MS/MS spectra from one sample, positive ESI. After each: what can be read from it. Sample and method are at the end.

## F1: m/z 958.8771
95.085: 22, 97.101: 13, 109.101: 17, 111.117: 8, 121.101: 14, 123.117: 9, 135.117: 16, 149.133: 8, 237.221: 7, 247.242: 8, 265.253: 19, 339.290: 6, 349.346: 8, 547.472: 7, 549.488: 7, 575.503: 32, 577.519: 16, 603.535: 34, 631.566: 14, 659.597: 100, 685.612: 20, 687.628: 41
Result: Lipid: TG 58:3 (C61H112O6, [M+NH4]+). Retention time: 28.8 min.
Peak assignments: m/z 95.085 C7H11+ | m/z 97.101 C7H13+ | m/z 109.101 C8H13+ | m/z 111.117 C8H15+ | m/z 121.101 C9H13+ | m/z 123.117 C9H15+ | m/z 135.117 C10H15+ | m/z 149.133 C11H17+ | m/z 237.221 C16H29O+ | m/z 247.242 C18H31+ | m/z 265.253 C18H33O+ | m/z 339.290 C21H39O3+ | m/z 349.346 C24H45O+ | m/z 547.472 C35H63O4+ | m/z 549.488 C35H65O4+ | m/z 575.503 C37H67O4+ | m/z 577.519 C37H69O4+ | m/z 603.535 C39H71O4+ | m/z 631.566 C41H75O4+ | m/z 659.597 C43H79O4+ | m/z 685.612 C45H81O4+ | m/z 687.628 C45H83O4+

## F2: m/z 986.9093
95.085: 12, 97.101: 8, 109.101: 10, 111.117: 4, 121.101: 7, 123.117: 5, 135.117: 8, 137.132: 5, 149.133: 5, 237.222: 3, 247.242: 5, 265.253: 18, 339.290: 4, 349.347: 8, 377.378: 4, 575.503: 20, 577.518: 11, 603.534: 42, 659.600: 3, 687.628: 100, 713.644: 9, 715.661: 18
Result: Lipid: TG 60:3 (C63H116O6, [M+NH4]+). Retention time: 29.2 min.
Peak assignments: m/z 95.085 C7H11+ | m/z 97.101 C7H13+ | m/z 109.101 C8H13+ | m/z 111.117 C8H15+ | m/z 121.101 C9H13+ | m/z 123.117 C9H15+ | m/z 135.117 C10H15+ | m/z 137.132 C10H17+ | m/z 149.133 C11H17+ | m/z 247.242 C18H31+ | m/z 265.253 C18H33O+ | m/z 349.347 C24H45O+ | m/z 575.503 C37H67O4+ | m/z 577.518 C37H69O4+ | m/z 603.534 C39H71O4+ | m/z 687.628 C45H83O4+ | m/z 713.644 C47H85O4+ | m/z 715.661 C47H87O4+

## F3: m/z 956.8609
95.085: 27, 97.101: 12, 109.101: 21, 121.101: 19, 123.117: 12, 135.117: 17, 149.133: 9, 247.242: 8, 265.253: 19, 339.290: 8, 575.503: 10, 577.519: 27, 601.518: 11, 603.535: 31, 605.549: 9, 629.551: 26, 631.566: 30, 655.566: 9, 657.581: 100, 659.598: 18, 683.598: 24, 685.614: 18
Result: Level 3: TG 58:4 | C61H110O6 | [M+NH4]+. Sum composition; the individual chains are not resolved. Retention time: 28.4 min.
Peak assignments: m/z 95.085 C7H11+ | m/z 97.101 C7H13+ | m/z 109.101 C8H13+ | m/z 121.101 C9H13+ | m/z 123.117 C9H15+ | m/z 135.117 C10H15+ | m/z 149.133 C11H17+ | m/z 247.242 C18H31+ | m/z 265.253 C18H33O+ | m/z 339.290 C21H39O3+ | m/z 575.503 C37H67O4+ | m/z 577.519 C37H69O4+ | m/z 601.518 C39H69O4+ | m/z 603.535 C39H71O4+ | m/z 605.549 C39H73O4+ | m/z 629.551 C41H73O4+ | m/z 631.566 C41H75O4+ | m/z 655.566 C43H75O4+ | m/z 657.581 C43H77O4+ | m/z 659.598 C43H79O4+ | m/z 683.598 C45H79O4+ | m/z 685.614 C45H81O4+

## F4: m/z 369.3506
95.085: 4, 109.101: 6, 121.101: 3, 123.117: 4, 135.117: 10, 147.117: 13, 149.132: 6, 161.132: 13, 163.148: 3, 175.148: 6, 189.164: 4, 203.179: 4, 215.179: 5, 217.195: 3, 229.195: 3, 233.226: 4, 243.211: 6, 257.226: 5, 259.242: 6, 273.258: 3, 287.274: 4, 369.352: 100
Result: Ion formula C27H45+; adduct and structure open. Likely class: Steroids and steroid derivatives. Estimated probability 1.00. Retention time: 28.6 min.
Peak assignments: m/z 95.085 C7H11+ | m/z 109.101 C8H13+ | m/z 121.101 C9H13+ | m/z 123.117 C9H15+ | m/z 135.117 C10H15+ | m/z 147.117 C11H15+ | m/z 149.132 C11H17+ | m/z 161.132 C12H17+ | m/z 163.148 C12H19+ | m/z 175.148 C13H19+ | m/z 189.164 C14H21+ | m/z 203.179 C15H23+ | m/z 215.179 C16H23+ | m/z 217.195 C16H25+ | m/z 229.195 C17H25+ | m/z 233.226 C17H29+ | m/z 243.211 C18H27+ | m/z 257.226 C19H29+ | m/z 259.242 C19H31+ | m/z 273.258 C20H33+ loss of C7H12 | m/z 287.274 C21H35+ loss of C6H10 | m/z 369.352 C27H45+ (precursor)

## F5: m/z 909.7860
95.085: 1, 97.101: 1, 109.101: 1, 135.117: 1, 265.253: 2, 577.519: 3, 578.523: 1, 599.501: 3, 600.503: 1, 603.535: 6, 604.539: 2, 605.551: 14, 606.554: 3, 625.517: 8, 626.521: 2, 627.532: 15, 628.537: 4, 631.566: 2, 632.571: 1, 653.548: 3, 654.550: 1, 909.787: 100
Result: Ion C57H106NaO6+, likely [M+Na]+ of C57H106O6; structure open. Likely class: Glycerolipids. Estimated probability 0.96. Retention time: 28.4 min.
Peak assignments: m/z 95.085 C7H11+ | m/z 97.101 C7H13+ | m/z 109.101 C8H13+ | m/z 265.253 C18H33O+ | m/z 605.551 C39H73O4+ | m/z 625.517 C39H70NaO4+ | m/z 653.548 C41H74NaO4+ | m/z 909.787 C57H106NaO6+ (precursor)

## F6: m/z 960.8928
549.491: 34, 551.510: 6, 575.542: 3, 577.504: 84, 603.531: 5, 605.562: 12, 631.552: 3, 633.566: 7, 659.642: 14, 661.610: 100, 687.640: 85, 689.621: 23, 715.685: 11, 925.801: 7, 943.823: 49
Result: Ion formula C61H118NO6+; adduct and structure open. Estimated probability 1.00. Retention time: 29.2 min.
Peak assignments: m/z 577.504 C36H67NO4+• | m/z 661.610 C43H81O4+ | m/z 715.685 C47H89NO3+•

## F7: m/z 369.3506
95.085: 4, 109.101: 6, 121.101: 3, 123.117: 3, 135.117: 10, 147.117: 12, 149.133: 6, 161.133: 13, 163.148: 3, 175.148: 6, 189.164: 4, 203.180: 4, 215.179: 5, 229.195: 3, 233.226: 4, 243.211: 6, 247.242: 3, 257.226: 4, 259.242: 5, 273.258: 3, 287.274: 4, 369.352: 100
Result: Ion formula C27H45+; adduct and structure open. Estimated probability 1.00. Retention time: 28.9 min.
Peak assignments: m/z 95.085 C7H11+ | m/z 109.101 C8H13+ | m/z 121.101 C9H13+ | m/z 123.117 C9H15+ | m/z 135.117 C10H15+ | m/z 147.117 C11H15+ | m/z 149.133 C11H17+ | m/z 161.133 C12H17+ | m/z 163.148 C12H19+ | m/z 175.148 C13H19+ | m/z 189.164 C14H21+ | m/z 203.180 C15H23+ | m/z 215.179 C16H23+ | m/z 229.195 C17H25+ | m/z 233.226 C17H29+ | m/z 243.211 C18H27+ | m/z 247.242 C18H31+ | m/z 257.226 C19H29+ | m/z 259.242 C19H31+ | m/z 273.258 C20H33+ loss of C7H12 | m/z 287.274 C21H35+ loss of C6H10 | m/z 369.352 C27H45+ (precursor)

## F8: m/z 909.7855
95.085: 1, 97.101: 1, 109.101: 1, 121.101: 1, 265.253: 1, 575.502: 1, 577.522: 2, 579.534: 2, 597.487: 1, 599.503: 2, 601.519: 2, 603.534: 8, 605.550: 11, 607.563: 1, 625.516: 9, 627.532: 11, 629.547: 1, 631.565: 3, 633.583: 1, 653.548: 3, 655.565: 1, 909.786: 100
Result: Ion C57H106NaO6+, likely [M+Na]+ of C57H106O6; structure open. Likely class: Glycerolipids. Estimated probability 0.97. Retention time: 28.5 min.
Peak assignments: m/z 95.085 C7H11+ | m/z 97.101 C7H13+ | m/z 109.101 C8H13+ | m/z 121.101 C9H13+ | m/z 265.253 C18H33O+ | m/z 597.487 C37H66NaO4+ | m/z 625.516 C39H70NaO4+ | m/z 633.583 C41H77O4+ | m/z 653.548 C41H74NaO4+ | m/z 909.786 C57H106NaO6+ (precursor)

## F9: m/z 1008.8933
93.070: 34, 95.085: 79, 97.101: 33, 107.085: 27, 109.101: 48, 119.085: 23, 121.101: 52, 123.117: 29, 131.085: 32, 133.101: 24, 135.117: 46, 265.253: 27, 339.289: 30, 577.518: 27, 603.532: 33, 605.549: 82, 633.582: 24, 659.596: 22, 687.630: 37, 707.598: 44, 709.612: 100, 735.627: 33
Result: [M+NH4]+ of TG 62:6, C65H114O6 (rule-based lipid annotation). Retention time: 28.6 min.
Peak assignments: m/z 93.070 C7H9+ | m/z 95.085 C7H11+ | m/z 97.101 C7H13+ | m/z 107.085 C8H11+ | m/z 109.101 C8H13+ | m/z 119.085 C9H11+ | m/z 121.101 C9H13+ | m/z 123.117 C9H15+ | m/z 131.085 C10H11+ | m/z 133.101 C10H13+ | m/z 135.117 C10H15+ | m/z 265.253 C18H33O+ | m/z 339.289 C21H39O3+ | m/z 577.518 C37H69O4+ | m/z 603.532 C39H71O4+ | m/z 605.549 C39H73O4+ | m/z 633.582 C41H77O4+ | m/z 659.596 C43H79O4+ | m/z 687.630 C45H83O4+ | m/z 707.598 C47H79O4+ | m/z 709.612 C47H81O4+ | m/z 735.627 C49H83O4+

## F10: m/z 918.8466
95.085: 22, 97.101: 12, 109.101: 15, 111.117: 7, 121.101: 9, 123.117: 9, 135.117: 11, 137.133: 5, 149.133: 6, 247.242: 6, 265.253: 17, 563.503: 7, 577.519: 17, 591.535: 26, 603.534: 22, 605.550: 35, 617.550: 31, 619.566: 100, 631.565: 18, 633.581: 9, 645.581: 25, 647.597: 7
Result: [M+NH4]+ of TG 55:2, C58H108O6 (rule-based lipid annotation). Retention time: 28.6 min.
Peak assignments: m/z 95.085 C7H11+ | m/z 97.101 C7H13+ | m/z 109.101 C8H13+ | m/z 111.117 C8H15+ | m/z 121.101 C9H13+ | m/z 123.117 C9H15+ | m/z 135.117 C10H15+ | m/z 137.133 C10H17+ | m/z 149.133 C11H17+ | m/z 247.242 C18H31+ | m/z 265.253 C18H33O+ | m/z 563.503 C36H67O4+ | m/z 577.519 C37H69O4+ | m/z 591.535 C38H71O4+ | m/z 603.534 C39H71O4+ | m/z 605.550 C39H73O4+ | m/z 617.550 C40H73O4+ | m/z 619.566 C40H75O4+ | m/z 631.565 C41H75O4+ | m/z 633.581 C41H77O4+ | m/z 645.581 C42H77O4+ | m/z 647.597 C42H79O4+

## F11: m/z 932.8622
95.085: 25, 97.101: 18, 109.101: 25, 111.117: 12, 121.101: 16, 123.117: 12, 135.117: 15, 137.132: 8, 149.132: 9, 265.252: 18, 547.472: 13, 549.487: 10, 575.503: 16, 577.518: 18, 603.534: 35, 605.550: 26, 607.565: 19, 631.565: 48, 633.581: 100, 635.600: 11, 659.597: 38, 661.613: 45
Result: triacylglycerol; TG 56:2; C59H110O6; [M+NH4]+. Retention time: 28.9 min.
Peak assignments: m/z 95.085 C7H11+ | m/z 97.101 C7H13+ | m/z 109.101 C8H13+ | m/z 111.117 C8H15+ | m/z 121.101 C9H13+ | m/z 123.117 C9H15+ | m/z 135.117 C10H15+ | m/z 137.132 C10H17+ | m/z 149.132 C11H17+ | m/z 265.252 C18H33O+ | m/z 547.472 C35H63O4+ | m/z 549.487 C35H65O4+ | m/z 575.503 C37H67O4+ | m/z 577.518 C37H69O4+ | m/z 603.534 C39H71O4+ | m/z 605.550 C39H73O4+ | m/z 607.565 C39H75O4+ | m/z 631.565 C41H75O4+ | m/z 633.581 C41H77O4+ | m/z 635.600 C41H79O4+ | m/z 659.597 C43H79O4+ | m/z 661.613 C43H81O4+

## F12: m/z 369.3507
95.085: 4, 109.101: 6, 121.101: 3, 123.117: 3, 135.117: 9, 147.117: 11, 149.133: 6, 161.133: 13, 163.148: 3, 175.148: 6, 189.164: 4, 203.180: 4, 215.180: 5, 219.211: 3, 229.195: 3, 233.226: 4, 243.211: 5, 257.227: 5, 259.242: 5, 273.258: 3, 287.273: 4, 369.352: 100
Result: Ion formula C27H45+; adduct and structure open. Likely class: Steroids and steroid derivatives. Estimated probability 1.00. Retention time: 29.1 min.
Peak assignments: m/z 95.085 C7H11+ | m/z 109.101 C8H13+ | m/z 121.101 C9H13+ | m/z 123.117 C9H15+ | m/z 135.117 C10H15+ | m/z 147.117 C11H15+ | m/z 149.133 C11H17+ | m/z 161.133 C12H17+ | m/z 163.148 C12H19+ | m/z 175.148 C13H19+ | m/z 189.164 C14H21+ | m/z 203.180 C15H23+ | m/z 215.180 C16H23+ | m/z 219.211 C16H27+ | m/z 229.195 C17H25+ | m/z 233.226 C17H29+ | m/z 243.211 C18H27+ | m/z 257.227 C19H29+ | m/z 259.242 C19H31+ | m/z 273.258 C20H33+ loss of C7H12 | m/z 287.273 C21H35+ loss of C6H10 | m/z 369.352 C27H45+ (precursor)

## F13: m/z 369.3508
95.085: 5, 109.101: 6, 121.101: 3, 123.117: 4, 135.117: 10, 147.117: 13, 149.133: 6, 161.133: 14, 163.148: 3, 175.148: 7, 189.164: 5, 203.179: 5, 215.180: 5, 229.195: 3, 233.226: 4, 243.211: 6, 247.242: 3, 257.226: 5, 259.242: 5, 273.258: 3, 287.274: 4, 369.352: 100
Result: Ion formula C27H45+; adduct and structure open. Likely class: Steroids and steroid derivatives. Estimated probability 1.00. Retention time: 28.7 min.
Peak assignments: m/z 95.085 C7H11+ | m/z 109.101 C8H13+ | m/z 121.101 C9H13+ | m/z 123.117 C9H15+ | m/z 135.117 C10H15+ | m/z 147.117 C11H15+ | m/z 149.133 C11H17+ | m/z 161.133 C12H17+ | m/z 163.148 C12H19+ | m/z 175.148 C13H19+ | m/z 189.164 C14H21+ | m/z 203.179 C15H23+ | m/z 215.180 C16H23+ | m/z 229.195 C17H25+ | m/z 233.226 C17H29+ | m/z 243.211 C18H27+ | m/z 247.242 C18H31+ | m/z 257.226 C19H29+ | m/z 259.242 C19H31+ | m/z 273.258 C20H33+ loss of C7H12 | m/z 287.274 C21H35+ loss of C6H10 | m/z 369.352 C27H45+ (precursor)

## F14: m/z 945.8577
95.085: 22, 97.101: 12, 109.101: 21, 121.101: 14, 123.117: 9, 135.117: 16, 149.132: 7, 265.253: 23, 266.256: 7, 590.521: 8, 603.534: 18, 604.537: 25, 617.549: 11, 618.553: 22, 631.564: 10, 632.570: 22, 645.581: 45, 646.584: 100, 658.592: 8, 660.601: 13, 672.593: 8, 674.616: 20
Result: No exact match. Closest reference: TG 55:3 ([M+NH4]+ 916.8328), shifted by +29.0265 (+CH3N). 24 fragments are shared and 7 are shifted. Likely C59H109NO6, observed as [M+NH4]+. The formula is firmer than the structure. Retention time: 28.5 min.
Peak assignments: m/z 95.085 C7H11+ | m/z 97.101 C7H13+ | m/z 109.101 C8H13+ | m/z 121.101 C9H13+ | m/z 123.117 C9H15+ | m/z 135.117 C10H15+ | m/z 149.132 C11H17+ | m/z 265.253 C18H33O+ | m/z 603.534 C39H71O4+ | m/z 645.581 C42H77O4+

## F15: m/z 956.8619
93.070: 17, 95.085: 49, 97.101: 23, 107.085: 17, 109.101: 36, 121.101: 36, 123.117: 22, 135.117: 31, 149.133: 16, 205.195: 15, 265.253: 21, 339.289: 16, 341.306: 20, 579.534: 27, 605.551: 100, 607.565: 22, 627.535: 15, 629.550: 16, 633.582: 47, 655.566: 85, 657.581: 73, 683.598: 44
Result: [M+NH4]+ of TG 58:4, C61H110O6 (rule-based lipid annotation). Only the total of carbons and double bonds is known. Retention time: 28.6 min.
Peak assignments: m/z 93.070 C7H9+ | m/z 95.085 C7H11+ | m/z 97.101 C7H13+ | m/z 107.085 C8H11+ | m/z 109.101 C8H13+ | m/z 121.101 C9H13+ | m/z 123.117 C9H15+ | m/z 135.117 C10H15+ | m/z 149.133 C11H17+ | m/z 205.195 C15H25+ | m/z 265.253 C18H33O+ | m/z 339.289 C21H39O3+ | m/z 341.306 C21H41O3+ | m/z 579.534 C37H71O4+ | m/z 605.551 C39H73O4+ | m/z 607.565 C39H75O4+ | m/z 627.535 C41H71O4+ | m/z 629.550 C41H73O4+ | m/z 633.582 C41H77O4+ | m/z 655.566 C43H75O4+ | m/z 657.581 C43H77O4+ | m/z 683.598 C45H79O4+

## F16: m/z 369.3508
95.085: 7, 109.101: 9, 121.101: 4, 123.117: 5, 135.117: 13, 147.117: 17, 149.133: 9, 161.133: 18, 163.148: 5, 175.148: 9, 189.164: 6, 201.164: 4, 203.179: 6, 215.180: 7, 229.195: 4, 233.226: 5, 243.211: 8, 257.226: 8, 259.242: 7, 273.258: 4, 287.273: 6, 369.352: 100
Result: Ion formula C27H45+; adduct and structure open. Likely class: Steroids and steroid derivatives. Estimated probability 1.00. Retention time: 29.3 min.
Peak assignments: m/z 95.085 C7H11+ | m/z 109.101 C8H13+ | m/z 121.101 C9H13+ | m/z 123.117 C9H15+ | m/z 135.117 C10H15+ | m/z 147.117 C11H15+ | m/z 149.133 C11H17+ | m/z 161.133 C12H17+ | m/z 163.148 C12H19+ | m/z 175.148 C13H19+ | m/z 189.164 C14H21+ | m/z 201.164 C15H21+ | m/z 203.179 C15H23+ | m/z 215.180 C16H23+ | m/z 229.195 C17H25+ | m/z 233.226 C17H29+ | m/z 243.211 C18H27+ | m/z 257.226 C19H29+ | m/z 259.242 C19H31+ | m/z 273.258 C20H33+ loss of C7H12 | m/z 287.273 C21H35+ loss of C6H10 | m/z 369.352 C27H45+ (precursor)

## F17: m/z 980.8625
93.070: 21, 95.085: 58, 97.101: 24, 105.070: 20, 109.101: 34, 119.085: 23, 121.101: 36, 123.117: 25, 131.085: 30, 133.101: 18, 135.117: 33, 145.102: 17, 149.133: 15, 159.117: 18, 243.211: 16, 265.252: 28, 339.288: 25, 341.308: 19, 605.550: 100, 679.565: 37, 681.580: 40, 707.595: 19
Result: Level 3: TG 60:6 | C63H110O6 | [M+NH4]+. Retention time: 28.3 min.
Peak assignments: m/z 93.070 C7H9+ | m/z 95.085 C7H11+ | m/z 97.101 C7H13+ | m/z 105.070 C8H9+ | m/z 109.101 C8H13+ | m/z 119.085 C9H11+ | m/z 121.101 C9H13+ | m/z 123.117 C9H15+ | m/z 131.085 C10H11+ | m/z 133.101 C10H13+ | m/z 135.117 C10H15+ | m/z 145.102 C11H13+ | m/z 149.133 C11H17+ | m/z 159.117 C12H15+ | m/z 243.211 C18H27+ | m/z 265.252 C18H33O+ | m/z 339.288 C21H39O3+ | m/z 341.308 C24H39N+• | m/z 605.550 C39H73O4+ | m/z 679.565 C45H75O4+ | m/z 681.580 C45H77O4+ | m/z 707.595 C47H79O4+

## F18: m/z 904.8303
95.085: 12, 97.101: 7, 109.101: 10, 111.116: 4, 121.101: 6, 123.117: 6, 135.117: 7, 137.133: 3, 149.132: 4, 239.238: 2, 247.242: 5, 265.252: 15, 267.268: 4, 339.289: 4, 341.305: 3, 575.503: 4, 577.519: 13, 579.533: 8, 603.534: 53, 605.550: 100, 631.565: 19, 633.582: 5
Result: triacylglycerol; TG 54:2; C57H106O6; [M+NH4]+. Retention time: 28.5 min.
Peak assignments: m/z 95.085 C7H11+ | m/z 97.101 C7H13+ | m/z 109.101 C8H13+ | m/z 111.116 C8H15+ | m/z 121.101 C9H13+ | m/z 123.117 C9H15+ | m/z 135.117 C10H15+ | m/z 247.242 C18H31+ | m/z 265.252 C18H33O+ | m/z 267.268 C18H35O+ | m/z 575.503 C37H67O4+ | m/z 577.519 C37H69O4+ | m/z 579.533 C37H71O4+ | m/z 603.534 C39H71O4+ | m/z 605.550 C39H73O4+ | m/z 631.565 C41H75O4+ | m/z 633.582 C41H77O4+

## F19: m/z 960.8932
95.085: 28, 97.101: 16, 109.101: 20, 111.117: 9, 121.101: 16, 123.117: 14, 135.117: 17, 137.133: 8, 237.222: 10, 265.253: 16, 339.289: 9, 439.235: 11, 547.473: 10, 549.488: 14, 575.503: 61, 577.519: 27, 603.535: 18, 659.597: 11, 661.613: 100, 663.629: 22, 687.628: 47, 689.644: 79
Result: Lipid: TG 58:2 (C61H114O6, [M+NH4]+). Retention time: 29.4 min.
Peak assignments: m/z 95.085 C7H11+ | m/z 97.101 C7H13+ | m/z 109.101 C8H13+ | m/z 111.117 C8H15+ | m/z 121.101 C9H13+ | m/z 123.117 C9H15+ | m/z 135.117 C10H15+ | m/z 137.133 C10H17+ | m/z 237.222 C16H29O+ | m/z 265.253 C18H33O+ | m/z 339.289 C21H39O3+ | m/z 547.473 C35H63O4+ | m/z 549.488 C35H65O4+ | m/z 575.503 C37H67O4+ | m/z 577.519 C37H69O4+ | m/z 603.535 C39H71O4+ | m/z 659.597 C43H79O4+ | m/z 661.613 C43H81O4+ | m/z 663.629 C43H83O4+ | m/z 687.628 C45H83O4+ | m/z 689.644 C45H85O4+

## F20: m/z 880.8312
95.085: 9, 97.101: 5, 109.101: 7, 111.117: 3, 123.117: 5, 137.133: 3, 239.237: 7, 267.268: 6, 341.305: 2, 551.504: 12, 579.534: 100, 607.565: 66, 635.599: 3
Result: Level 3: TG 52:0 | C55H106O6 | [M+NH4]+. Retention time: 28.9 min.
Peak assignments: m/z 95.085 C7H11+ | m/z 97.101 C7H13+ | m/z 109.101 C8H13+ | m/z 123.117 C9H15+ | m/z 239.237 C16H31O+ | m/z 267.268 C18H35O+ | m/z 551.504 C35H67O4+ | m/z 579.534 C37H71O4+ | m/z 607.565 C39H75O4+

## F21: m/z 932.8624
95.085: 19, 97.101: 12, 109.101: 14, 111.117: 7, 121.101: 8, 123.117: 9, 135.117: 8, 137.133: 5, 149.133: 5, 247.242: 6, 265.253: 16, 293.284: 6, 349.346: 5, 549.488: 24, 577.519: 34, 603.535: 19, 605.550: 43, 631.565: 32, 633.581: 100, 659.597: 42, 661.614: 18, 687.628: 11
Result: triacylglycerol; TG 56:2; C59H110O6; [M+NH4]+. Retention time: 28.8 min.
Peak assignments: m/z 95.085 C7H11+ | m/z 97.101 C7H13+ | m/z 109.101 C8H13+ | m/z 111.117 C8H15+ | m/z 121.101 C9H13+ | m/z 123.117 C9H15+ | m/z 135.117 C10H15+ | m/z 137.133 C10H17+ | m/z 149.133 C11H17+ | m/z 247.242 C18H31+ | m/z 265.253 C18H33O+ | m/z 293.284 C20H37O+ | m/z 349.346 C24H45O+ | m/z 549.488 C35H65O4+ | m/z 577.519 C37H69O4+ | m/z 603.535 C39H71O4+ | m/z 605.550 C39H73O4+ | m/z 631.565 C41H75O4+ | m/z 633.581 C41H77O4+ | m/z 659.597 C43H79O4+ | m/z 661.614 C43H81O4+ | m/z 687.628 C45H83O4+

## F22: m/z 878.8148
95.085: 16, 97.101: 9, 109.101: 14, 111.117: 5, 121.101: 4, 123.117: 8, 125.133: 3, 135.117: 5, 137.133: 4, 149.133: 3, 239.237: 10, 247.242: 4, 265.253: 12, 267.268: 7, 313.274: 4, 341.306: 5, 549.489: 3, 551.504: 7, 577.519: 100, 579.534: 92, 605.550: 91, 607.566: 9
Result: Level 3: TG 52:1 | C55H104O6 | [M+NH4]+. Retention time: 28.5 min.
Peak assignments: m/z 95.085 C7H11+ | m/z 97.101 C7H13+ | m/z 109.101 C8H13+ | m/z 111.117 C8H15+ | m/z 121.101 C9H13+ | m/z 123.117 C9H15+ | m/z 135.117 C10H15+ | m/z 239.237 C16H31O+ | m/z 247.242 C18H31+ | m/z 265.253 C18H33O+ | m/z 267.268 C18H35O+ | m/z 313.274 C19H37O3+ | m/z 341.306 C21H41O3+ | m/z 551.504 C35H67O4+ | m/z 577.519 C37H69O4+ | m/z 579.534 C37H71O4+ | m/z 605.550 C39H73O4+ | m/z 607.566 C39H75O4+

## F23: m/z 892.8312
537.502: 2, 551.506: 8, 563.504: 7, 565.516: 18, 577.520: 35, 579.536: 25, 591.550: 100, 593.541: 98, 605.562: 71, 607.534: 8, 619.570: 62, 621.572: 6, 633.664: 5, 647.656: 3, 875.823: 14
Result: Lipid: TG 53:1 (C56H106O6, [M+NH4]+). Only the total of carbons and double bonds is known. Retention time: 28.6 min.
Peak assignments: m/z 551.506 C35H67O4+ | m/z 563.504 C36H67O4+ | m/z 577.520 C37H69O4+ | m/z 579.536 C37H71O4+

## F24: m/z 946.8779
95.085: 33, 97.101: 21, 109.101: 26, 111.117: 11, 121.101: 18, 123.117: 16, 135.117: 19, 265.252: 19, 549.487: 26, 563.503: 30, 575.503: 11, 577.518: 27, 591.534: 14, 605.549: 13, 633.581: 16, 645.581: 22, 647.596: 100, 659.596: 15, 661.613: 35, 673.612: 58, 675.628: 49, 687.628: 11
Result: Lipid: TG 57:2 (C60H112O6, [M+NH4]+). Retention time: 29.0 min.
Peak assignments: m/z 95.085 C7H11+ | m/z 97.101 C7H13+ | m/z 109.101 C8H13+ | m/z 111.117 C8H15+ | m/z 121.101 C9H13+ | m/z 123.117 C9H15+ | m/z 135.117 C10H15+ | m/z 265.252 C18H33O+ | m/z 549.487 C35H65O4+ | m/z 563.503 C36H67O4+ | m/z 575.503 C37H67O4+ | m/z 577.518 C37H69O4+ | m/z 591.534 C38H71O4+ | m/z 605.549 C39H73O4+ | m/z 633.581 C41H77O4+ | m/z 645.581 C42H77O4+ | m/z 647.596 C42H79O4+ | m/z 659.596 C43H79O4+ | m/z 661.613 C43H81O4+ | m/z 673.612 C44H81O4+ | m/z 675.628 C44H83O4+ | m/z 687.628 C45H83O4+

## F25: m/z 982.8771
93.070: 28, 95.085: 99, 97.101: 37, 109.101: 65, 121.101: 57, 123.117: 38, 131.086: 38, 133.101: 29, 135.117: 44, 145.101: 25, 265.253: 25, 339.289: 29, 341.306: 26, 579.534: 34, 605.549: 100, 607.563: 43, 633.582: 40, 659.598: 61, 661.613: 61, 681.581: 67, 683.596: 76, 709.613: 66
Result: Ion formula C63H116NO6+; adduct and structure open. Likely class: Glycerolipids. Estimated probability 1.00. Retention time: 28.7 min.
Peak assignments: m/z 93.070 C7H9+ | m/z 95.085 C7H11+ | m/z 97.101 C7H13+ | m/z 109.101 C8H13+ | m/z 121.101 C9H13+ | m/z 123.117 C9H15+ | m/z 131.086 C10H11+ | m/z 133.101 C10H13+ | m/z 135.117 C10H15+ | m/z 145.101 C11H13+ | m/z 265.253 C18H33O+ | m/z 339.289 C21H39O3+ | m/z 341.306 C21H41O3+ | m/z 579.534 C37H71O4+ | m/z 605.549 C39H73O4+ | m/z 633.582 C41H77O4+ | m/z 659.598 C43H79O4+ | m/z 661.613 C43H81O4+ | m/z 681.581 C45H77O4+ | m/z 683.596 C45H79O4+ | m/z 709.613 C47H81O4+

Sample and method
Organism: Homo sapiens
MS platform: LTQ Orbitrap Velos
This injection: treatment: Zika virus infection; time: 24 h post infection; method: positive ion mode lipidomics, LC-MS/MS; strain: Huh7 cell line; material: cultured cells (lipid extract)
Study: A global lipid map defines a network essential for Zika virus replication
